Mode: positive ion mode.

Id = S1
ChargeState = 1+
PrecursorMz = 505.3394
72.0812/241[C4H10N+] 84.0447/66[C4H6NO+] 86.0967/999[C5H12N+] 120.0810/964[C8H10N+] 130.0502/58[C5H8NO3+] 132.1021/168[C6H14NO2+] 146.1179/86[C7H16NO2+] 147.0445/37
160.0760/74[C10H10NO+] 179.0486/32 180.1021/86[C10H14NO2+] 185.1652/105[C10H21N2O+] 199.1808/267[C11H23N2O+] 213.1601/94[C11H21N2O2+] 219.1501/70[C13H19N2O+] 227.1761/218[C12H23N2O2+]
233.1654/99[C14H21N2O+] 245.1870/51[C12H25N2O3+] 261.1271/31 261.1600/96[C15H21N2O2+] 279.1706/394[C15H23N2O3+] 293.1860/99[C16H25N2O3+]
ID: C27H45N4O5+; most likely C27H44N4O5 as [M+H]+. No structure assigned. Class: Polypeptides. RT = 536 s

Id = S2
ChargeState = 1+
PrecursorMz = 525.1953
70.0657/7 86.0967/7 227.0540/9 275.1243/11 277.1410/42[C14H22NaO4+] 305.1355/17[C15H22NaO5+] 421.1847/13 427.1513/6
439.1946/143[C20H32NaO9+ (loss of C3H2O3)] 463.1939/18[C22H32NaO9+ (loss of CH2O3)] 481.2051/351[C22H34NaO10+ (loss of CO2)] 525.1950/999[C23H34NaO12+ (precursor)]
ID: C23H34NaO12+; most likely C23H34O12 as [M+Na]+. No structure assigned. RT = 538 s.
Structure candidates for C23H34O12 [M+Na]+, most likely first: CCC=CCC=CCC(=O)C(CCCC(=O)O)OC1OC(COC(=O)CC(=O)O)C(O)C(O)C1O (24%); something else (76%)

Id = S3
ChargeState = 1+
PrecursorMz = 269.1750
79.0545/168[C6H7+] 81.0702/342[C6H9+] 87.0443/171 93.0701/274[C7H9+] 95.0857/303[C7H11+] 105.0701/254[C8H9+] 107.0857/469[C8H11+] 109.1014/279[C8H13+]
115.0393/171 119.0857/264[C9H11+] 121.1012/188[C9H13+] 131.0858/324[C10H11+] 133.1013/282[C10H13+] 135.1170/578[C10H15+] 145.1015/687[C11H13+] 159.1172/218[C12H15+]
173.1327/165[C13H17+ (loss of C2H8O4)] 177.0549/160 187.1485/426[C14H19+ (loss of CH6O4)] 205.1591/332 233.1540/999[C15H21O2+ (loss of 2 H2O)] 251.1645/393[C15H23O3+ (loss of H2O)]
ID: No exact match. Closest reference: FA 18:2;O3 ([M+H-H2O]+ 311.2217), shifted by -42.0470 (-C3H6). That gives C15H25O4+. The link is tentative. RT = 540 s

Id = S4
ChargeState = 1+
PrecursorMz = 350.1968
84.0447/23 91.0543/72[C7H7+] 95.0856/23 103.0544/41[C8H7+] 105.0701/51[C8H9+] 109.1013/73[C8H13+] 117.0702/30 119.0731/68
120.0810/239[C8H10N+] 130.0654/57[C9H8N+] 132.0809/34 144.0808/25 152.1072/46[C9H14NO+] 153.0915/29 156.0813/59[C11H10N+] 226.1594/51[C16H20N+]
254.1543/130[C17H20NO+ (loss of C2H8O4)] 272.1646/201[C17H22NO2+ (loss of C2H6O3)] 286.1798/38 290.1752/101[C17H24NO3+ (loss of C2H4O2)] 304.1906/999[C18H26NO3+ (loss of CH2O2)] 350.1973/331[C19H28NO5+ (precursor)]
ID: C19H28NO5+; most likely C19H27NO5 as [M+H]+. No structure assigned. Class: Carboxylic acids and derivatives. RT = 544 s

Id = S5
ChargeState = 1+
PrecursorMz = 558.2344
81.0338/11 85.0286/11 85.0651/17 86.0966/19 89.0386/11 97.0286/12 109.0285/12 117.0336/41[C8H5O+]
127.0393/16 145.0287/331[C9H5O2+] 145.0651/37 149.0601/21 177.0550/999[C10H9O3+] 188.0711/12 229.1077/16 312.1229/208[C18H18NO4+]
447.3469/20
ID: Composition C29H36NO10+; not identified further. RT = 544 s

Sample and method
Source: Solanum lycopersicum
Mass spectrometer: Q Exactive
This injection: material: Mesocarp; extract: methanol-water (1:1); method: Scherzo column, positive ESI, Q Exactive
Study: Tomato Endophyte Positive Mode
Tags: Tomato, Endophyte
MassIVE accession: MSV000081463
